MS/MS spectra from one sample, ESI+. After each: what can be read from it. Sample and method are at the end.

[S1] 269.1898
67.055:16 <C5H7+>
69.070:17 <C5H9+>
81.070:32 <C6H9+ (loss of C13H16O)>
83.086:13 <C6H11+ (loss of C13H14O)>
93.070:18 <C7H9+ (loss of C12H16O)>
95.086:36 <C7H11+ (loss of C12H14O)>
105.070:14 <C8H9+ (loss of C11H16O)>
107.086:23 <C8H11+ (loss of C11H14O)>
109.101:45 <C8H13+ (loss of C11H12O)>
111.081:19 <C7H11O+ (loss of C12H14)>
119.086:17 <C9H11+ (loss of C10H14O)>
121.101:23
131.086:15
133.101:17
135.117:14
143.086:10 <C11H11+ (loss of C8H14O)>
145.101:32
147.117:15
157.101:17 <C12H13+ (loss of C7H12O)>
159.117:28
171.117:22 <C13H15+ (loss of C6H10O)>
173.133:21
185.133:18 <C14H17+ (loss of C5H8O)>
187.112:18 <C13H15O+ (loss of C6H10)>
187.148:11 <C14H19+ (loss of C5H6O)>
195.117:11 <C15H15+ (loss of C4H10O)>
197.133:11 <C15H17+ (loss of C4H8O)>
199.148:18 <C15H19+ (loss of C4H6O)>
209.133:17 <C16H17+ (loss of C3H8O)>
209.190:12
213.128:37 <C15H17O+ (loss of C4H8)>
213.163:17 <C16H21+ (loss of C3H4O)>
227.143:31 <C16H19O+ (loss of C3H6)>
237.185:18
251.180:16 <C19H23+ (loss of H2O)>
269.190:100 <C19H25O+ precursor>
Annotation: Ion formula C19H25O+; adduct and structure open. Confidence 1.00. Eluted at 4.7 min.

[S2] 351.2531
69.070:20 <C5H9+>
81.070:28 <C6H9+>
83.086:19 <C6H11+>
93.070:21 <C7H9+>
95.086:42 <C7H11+>
97.101:36 <C7H13+>
107.086:30 <C8H11+>
109.101:44 <C8H13+>
111.117:20 <C8H15+>
119.086:15 <C9H11+>
121.101:52
123.117:30
133.101:16
135.117:62
139.112:40 <C9H15O+>
147.117:20
149.096:14
149.133:62 <C11H17+>
161.133:21 <C12H17+ (loss of C9H18O4)>
163.148:15 <C12H19+ (loss of C9H16O4)>
171.138:32 <C10H19O2+ (loss of C11H16O2)>
175.148:14 <C13H19+ (loss of C8H16O4)>
177.128:14 <C12H17O+ (loss of C9H18O3)>
191.107:20 <C12H15O2+ (loss of C9H20O2)>
223.169:13 <C14H23O2+ (loss of C7H12O2)>
255.211:25 <C19H27+ (loss of C2H8O4)>
273.221:37 <C19H29O+ (loss of C2H6O3)>
283.206:15 <C20H27O+ (loss of CH8O3)>
287.200:13 <C19H27O2+ (loss of C2H8O2)>
291.231:39 <C19H31O2+ (loss of C2H4O2)>
301.216:74 <C20H29O2+ (loss of CH6O2)>
305.247:100 <C20H33O2+ (loss of CH2O2)>
319.227:48 <C20H31O3+ (loss of CH4O)>
333.243:26 <C21H33O3+ (loss of H2O)>
337.237:15 <C20H33O4+ (loss of CH2)>
351.253:29 <C21H35O4+ precursor>
Annotation: Ion formula C21H35O4+; adduct and structure open. Confidence 1.00. Eluted at 4.7 min.
Chance of each structure for C21H34O4 [M+H]+: C=C1CCC2C(C)(C(=O)O)CCCC2(C)C1CCC(C)CC(=O)OC 0.07; C=C1CCC2C(C)(C(=O)OC)CCCC2(C)C1CCC(C)CC(=O)O 0.06; other 0.87

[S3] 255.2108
55.055:6 <C4H7+>
57.070:6 <C4H9+ (loss of C15H18)>
67.055:6 <C5H7+ (loss of C14H20)>
69.070:12 <C5H9+ (loss of C14H18)>
81.070:11 <C6H9+ (loss of C13H18)>
83.086:9 <C6H11+ (loss of C13H16)>
93.070:7 <C7H9+ (loss of C12H18)>
95.086:15 <C7H11+ (loss of C12H16)>
97.101:7 <C7H13+ (loss of C12H14)>
105.070:4 <C8H9+ (loss of C11H18)>
107.086:8 <C8H11+ (loss of C11H16)>
109.101:15 <C8H13+ (loss of C11H14)>
117.070:4 <C9H9+ (loss of C10H18)>
119.086:5 <C9H11+ (loss of C10H16)>
121.101:8
123.117:10
131.086:24
133.101:9
135.117:8
143.086:7 <C11H11+ (loss of C8H16)>
145.101:11
147.117:10
149.133:7 <C11H17+ (loss of C8H10)>
157.101:6 <C12H13+ (loss of C7H14)>
159.117:17
161.133:5 <C12H17+ (loss of C7H10)>
171.117:6 <C13H15+ (loss of C6H12)>
173.133:100
174.136:7
185.133:26 <C14H17+ (loss of C5H10)>
199.148:13 <C15H19+ (loss of C4H8)>
205.195:7 <C15H25+ (loss of C4H2)>
213.128:5
213.164:5 <C16H21+ (loss of C3H6)>
223.206:5
255.211:59 <C19H27+ precursor>
Annotation: Ion formula C19H27+; adduct and structure open. Confidence 1.00. Eluted at 4.7 min.
Chance of each structure: 18-Norabieta-8,11,13-trien-4-ol, CC(C)c1ccc2c(c1)CCC1C(C)(O)CCCC21C as [M+H-H2O]+ 0.38; C=C1CCCC2(C)c3ccc(C(C)C)cc3CCC12 as [M+H]+ 0.17; CC1=CCC2(C)c3ccc(C(C)C)cc3CCC2C1 as [M+H]+ 0.04; other 0.41

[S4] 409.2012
67.055:2 <C5H7+>
69.070:4 <C5H9+>
81.070:8 <C6H9+>
91.054:5 <C7H7+>
93.070:6 <C7H9+>
95.086:5 <C7H11+>
105.070:3 <C8H9+>
107.086:5 <C8H11+>
109.101:8 <C8H13+>
119.086:2 <C9H11+>
121.101:3
123.117:6
131.049:6 <C9H7O+>
133.101:5
135.117:6
145.101:2
147.081:2 <C10H11O+>
147.117:2
149.133:2 <C11H17+>
153.018:3 <C7H5O4+>
159.117:2
165.018:15 <C8H5O4+>
179.034:5 <C9H7O4+>
183.029:12 <C8H7O5+>
207.065:6 <C11H11O4+>
231.065:7 <C13H11O4+ (loss of C12H18O)>
257.081:3 <C15H13O4+ (loss of C10H16O)>
269.081:20 <C16H13O4+ (loss of C9H16O)>
283.097:3 <C17H15O4+ (loss of C8H14O)>
287.128:8 <C17H19O4+ (loss of C8H10O)>
289.143:2 <C17H21O4+ (loss of C8H8O)>
311.127:5 <C19H19O4+ (loss of C6H10O)>
335.128:3 <C21H19O4+ (loss of C4H10O)>
391.191:43 <C25H27O4+ (loss of H2O)>
392.194:5
409.201:100 <C25H29O5+ precursor>
Annotation: Ion formula C25H29O5+; adduct and structure open. Confidence 1.00. Eluted at 4.7 min.

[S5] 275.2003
67.055:12 <C5H7+>
69.070:19 <C5H9+>
81.070:52 <C6H9+ (loss of C12H18O2)>
93.070:27 <C7H9+ (loss of C11H18O2)>
95.086:62 <C7H11+ (loss of C11H16O2)>
105.070:20 <C8H9+ (loss of C10H18O2)>
107.049:16 <C7H7O+ (loss of C11H20O)>
107.086:34 <C8H11+ (loss of C10H16O2)>
109.101:36 <C8H13+ (loss of C10H14O2)>
119.086:26 <C9H11+ (loss of C9H16O2)>
121.101:44
123.117:20
131.086:11
133.101:25
135.117:23
137.096:11 <C9H13O+ (loss of C9H14O)>
139.076:11 <C8H11O2+ (loss of C10H16)>
145.101:18
147.081:30 <C10H11O+ (loss of C8H16O)>
147.117:26
149.133:21 <C11H17+ (loss of C7H10O2)>
159.117:22
161.133:16 <C12H17+ (loss of C6H10O2)>
163.148:11 <C12H19+ (loss of C6H8O2)>
173.096:12 <C12H13O+ (loss of C6H14O)>
173.133:24
177.164:14 <C13H21+ (loss of C5H6O2)>
187.148:12 <C14H19+ (loss of C4H8O2)>
201.164:13 <C15H21+ (loss of C3H6O2)>
215.180:17 <C16H23+ (loss of C2H4O2)>
229.160:26 <C16H21O+ (loss of C2H6O)>
229.195:55 <C17H25+ (loss of CH2O2)>
256.214:11
257.190:19 <C18H25O+ (loss of H2O)>
257.226:25
275.200:100 <C18H27O2+ precursor>
Annotation: Ion formula C18H27O2+; adduct and structure open. Confidence 1.00. Eluted at 4.7 min.

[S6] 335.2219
67.055:32 <C5H7+>
69.070:58 <C5H9+>
81.070:74 <C6H9+>
93.070:52 <C7H9+>
95.086:100 <C7H11+>
105.070:40 <C8H9+>
107.086:95 <C8H11+>
109.101:93 <C8H13+>
119.086:52 <C9H11+>
121.101:72
123.117:48
131.086:40
133.101:68
135.117:61
145.101:52
147.117:69
149.096:34
149.133:37 <C11H17+ (loss of C9H14O4)>
151.112:37 <C10H15O+ (loss of C10H16O3)>
159.117:46
161.133:44 <C12H17+ (loss of C8H14O4)>
163.112:28 <C11H15O+ (loss of C9H16O3)>
171.117:31 <C13H15+ (loss of C7H16O4)>
173.133:49
175.148:27 <C13H19+ (loss of C7H12O4)>
187.148:30 <C14H19+ (loss of C6H12O4)>
191.180:28 <C14H23+ (loss of C6H8O4)>
201.164:48 <C15H21+ (loss of C5H10O4)>
243.211:35 <C18H27+ (loss of C2H4O4)>
253.195:40 <C19H25+ (loss of CH6O4)>
271.206:100 <C19H27O+ (loss of CH2O2 + H2O)>
289.216:53 <C19H29O2+ (loss of CH2O2)>
299.201:45 <C20H27O2+ (loss of 2 H2O)>
317.211:76 <C20H29O3+ (loss of H2O)>
317.248:30
335.221:96 <C20H31O4+ precursor>
Annotation: C20H31O4+; most likely C20H30O4 as [M+H]+. No structure assigned. Confidence 0.86. Eluted at 4.8 min.
Chance of each structure for C20H30O4 [M+H]+: CC1(C(=O)O)CCCC2(C)C3CCC4CC3(CCC12)CC4C(=O)O 0.08; C=CC1(C)CC(O)C2(CCC3C(C)(C(=O)O)CCCC3(C)C2=O)C1 0.06; Agathic acid, C=C1CCC2C(C)(C(=O)O)CCCC2(C)C1CCC(C)=CC(=O)O 0.04; CC1(O)C(=O)C23CCC4C(C)(C(=O)O)CCCC4(C)C2CCC1C3 0.04; other 0.78

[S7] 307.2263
57.070:69 <C4H9+>
67.055:39 <C5H7+>
69.070:32 <C5H9+>
79.054:25 <C6H7+>
81.070:100 <C6H9+>
83.086:27 <C6H11+>
93.070:47 <C7H9+>
95.049:64 <C6H7O+>
95.086:73 <C7H11+>
105.070:27 <C8H9+>
107.086:59 <C8H11+>
109.101:77 <C8H13+ (loss of C11H18O3)>
119.086:42 <C9H11+ (loss of C10H20O3)>
121.101:45
123.117:27
125.096:27 <C8H13O+ (loss of C11H18O2)>
127.112:34 <C8H15O+ (loss of C11H16O2)>
131.086:28
133.101:34
135.117:42
145.101:33
147.117:30
149.096:52
149.133:31 <C11H17+ (loss of C8H14O3)>
151.112:26 <C10H15O+ (loss of C9H16O2)>
159.117:31
161.133:24 <C12H17+ (loss of C7H14O3)>
163.112:29 <C11H15O+ (loss of C8H16O2)>
163.148:33 <C12H19+ (loss of C7H12O3)>
173.133:29
179.143:96 <C12H19O+ (loss of C7H12O2)>
247.206:33
255.211:29
273.222:30
275.200:80
307.227:88 <C19H31O3+ precursor>
Annotation: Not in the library, but it fragments like FA 18:4 offset by +30.0106 = +CH2O. Formula C19H30O3, [M+H]+. The scaffold is a hypothesis. Eluted at 4.8 min.

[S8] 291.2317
57.070:21 <C4H9+>
67.055:35 <C5H7+>
69.070:44 <C5H9+>
79.054:50 <C6H7+>
81.070:83 <C6H9+>
83.086:24 <C6H11+>
91.054:23 <C7H7+>
93.070:98 <C7H9+ (loss of C12H22O2)>
95.086:97 <C7H11+ (loss of C12H20O2)>
105.070:40 <C8H9+ (loss of C11H22O2)>
107.086:95 <C8H11+ (loss of C11H20O2)>
109.101:91 <C8H13+ (loss of C11H18O2)>
119.086:49 <C9H11+ (loss of C10H20O2)>
121.101:100
123.117:41
131.086:24
133.101:66
135.117:98
145.101:30
147.117:56
149.133:70 <C11H17+ (loss of C8H14O2)>
153.055:43
159.117:31
161.133:42 <C12H17+ (loss of C7H14O2)>
163.148:81 <C12H19+ (loss of C7H12O2)>
171.117:24
173.132:27
175.148:34 <C13H19+ (loss of C6H12O2)>
185.133:21
191.179:23 <C14H23+ (loss of C5H8O2)>
192.183:28
199.148:27
245.227:27 <C18H29+ (loss of CH2O2)>
255.211:52 <C19H27+ (loss of 2 H2O)>
273.221:60 <C19H29O+ (loss of H2O)>
291.232:100 <C19H31O2+ precursor>
Annotation: Ion formula C19H31O2+; adduct and structure open. Confidence 1.00. Eluted at 4.8 min.

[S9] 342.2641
55.018:17 <C3H3O+>
55.055:19 <C4H7+>
57.070:23 <C4H9+>
67.055:25 <C5H7+>
69.070:26 <C5H9+>
71.086:17 <C5H11+>
79.054:19 <C6H7+>
81.070:52 <C6H9+>
83.086:25 <C6H11+>
93.070:25 <C7H9+>
95.086:48 <C7H11+>
97.101:24 <C7H13+>
99.081:14 <C6H11O+>
105.070:13 <C8H9+>
107.086:30 <C8H11+>
109.101:34 <C8H13+>
119.086:23 <C9H11+>
121.101:32
123.117:16
125.096:69 <C8H13O+>
127.112:15 <C8H15O+>
131.086:17
133.101:27
135.117:22
139.112:22 <C9H15O+>
145.101:16
147.117:15
149.096:15
151.112:14 <C10H15O+ (loss of C9H21NO3)>
159.117:16
173.133:23
179.143:23 <C12H19O+ (loss of C7H17NO3)>
247.206:29 <C17H27O+ (loss of C2H9NO3)>
275.201:47 <C18H27O2+ (loss of CH9NO2)>
293.211:100 <C18H29O3+ (loss of CH7NO)>
307.227:52 <C19H31O3+ (loss of H2O + NH3)>
Annotation: Ion formula C19H36NO4+; adduct and structure open. Confidence 1.00. Eluted at 4.8 min.

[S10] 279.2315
55.055:16 <C4H7+>
57.070:53 <C4H9+>
67.055:57 <C5H7+>
69.070:25 <C5H9+>
71.086:54 <C5H11+>
79.054:21 <C6H7+>
81.070:100 <C6H9+ (loss of C12H22O2)>
83.086:26 <C6H11+ (loss of C12H20O2)>
85.065:10 <C5H9O+ (loss of C13H22O)>
93.070:38 <C7H9+ (loss of C11H22O2)>
95.086:86 <C7H11+ (loss of C11H20O2)>
97.101:12 <C7H13+ (loss of C11H18O2)>
105.070:12 <C8H9+ (loss of C10H22O2)>
107.086:37 <C8H11+ (loss of C10H20O2)>
109.101:45 <C8H13+ (loss of C10H18O2)>
119.086:12 <C9H11+ (loss of C9H20O2)>
121.101:58
123.080:10 <C8H11O+ (loss of C10H20O)>
123.117:29
131.086:12
133.101:15
135.117:39
137.133:13 <C10H17+ (loss of C8H14O2)>
141.128:40 <C9H17O+ (loss of C9H14O)>
145.101:10
147.117:11
149.023:11
149.133:22 <C11H17+ (loss of C7H14O2)>
159.117:11
161.133:11 <C12H17+ (loss of C6H14O2)>
173.133:16
191.180:72 <C14H23+ (loss of C4H8O2)>
233.226:17 <C17H29+ (loss of CH2O2)>
243.211:20 <C18H27+ (loss of 2 H2O)>
261.221:25 <C18H29O+ (loss of H2O)>
279.232:56 <C18H31O2+ precursor>
Annotation: Ion formula C18H31O2+; adduct and structure open. Likely class: Fatty Acyls. Confidence 1.00. Eluted at 4.8 min.

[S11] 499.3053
81.070:35 <C6H9+>
93.070:35 <C7H9+>
95.086:43 <C7H11+>
105.070:21 <C8H9+>
107.086:52 <C8H11+>
109.101:52 <C8H13+>
119.086:31 <C9H11+>
121.101:36
123.081:15 <C8H11O+>
123.117:26
131.086:21
133.101:81
135.117:40
137.096:17 <C9H13O+>
145.101:22
147.081:19 <C10H11O+>
147.117:24
149.096:34
151.112:22 <C10H15O+>
157.101:16 <C12H13+>
159.117:26
161.133:19 <C12H17+>
167.107:18 <C10H15O2+>
171.117:17 <C13H15+>
173.133:32
187.112:100 <C13H15O+>
189.128:15 <C13H17O+>
191.180:17 <C14H23+>
199.149:16 <C15H19+>
211.149:16 <C16H19+>
253.195:25 <C19H25+>
269.190:28 <C19H25O+>
271.206:17 <C19H27O+>
299.200:16 <C20H27O2+>
315.196:46 <C20H27O3+ (loss of C10H16O3)>
447.346:15
Annotation: Ion formula C30H43O6+; adduct and structure open. Confidence 0.99. Eluted at 4.8 min.

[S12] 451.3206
69.070:14
81.070:30 <C6H9+>
85.065:15
93.070:39 <C7H9+>
95.086:35 <C7H11+>
105.070:25 <C8H9+>
107.086:37 <C8H11+>
109.065:14
109.101:45 <C8H13+>
119.086:22 <C9H11+>
121.101:34
123.117:21
131.086:25
133.101:100
134.105:13
135.117:37
143.086:13 <C11H11+>
145.101:22
147.081:16
147.117:32
149.096:25
151.112:21
159.117:29
161.133:15 <C12H17+>
171.117:27 <C13H15+>
173.133:38
185.133:16 <C14H17+>
197.133:14 <C15H17+>
199.149:16 <C15H19+>
211.148:16 <C16H19+>
253.195:25 <C19H25+ (loss of C11H18O3)>
255.211:25
299.201:18
405.320:19
433.312:82 <C30H41O2+ (loss of H2O)>
434.316:14
Annotation: Level 3: related to the [M+H]+ ion of Betulonic acid, C=C(C)C1CCC2(C(=O)O)CCC3(C)C(CCC4C5(C)CCC(=O)C(C)(C)C5CCC43C)C12, with -H4 (-4.0313 Da). So [M+H]+ of C30H42O3. The formula is firmer than the structure. Eluted at 4.8 min.

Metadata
Source given for the study: environmental samples
Mass spectrometer: Q Exactive
Preparation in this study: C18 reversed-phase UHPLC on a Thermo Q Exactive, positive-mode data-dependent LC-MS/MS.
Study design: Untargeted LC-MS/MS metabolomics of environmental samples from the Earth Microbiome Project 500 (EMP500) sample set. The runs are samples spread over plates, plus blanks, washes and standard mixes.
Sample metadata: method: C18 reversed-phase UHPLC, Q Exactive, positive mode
Title: EMP 500 Metabolomics
Tags: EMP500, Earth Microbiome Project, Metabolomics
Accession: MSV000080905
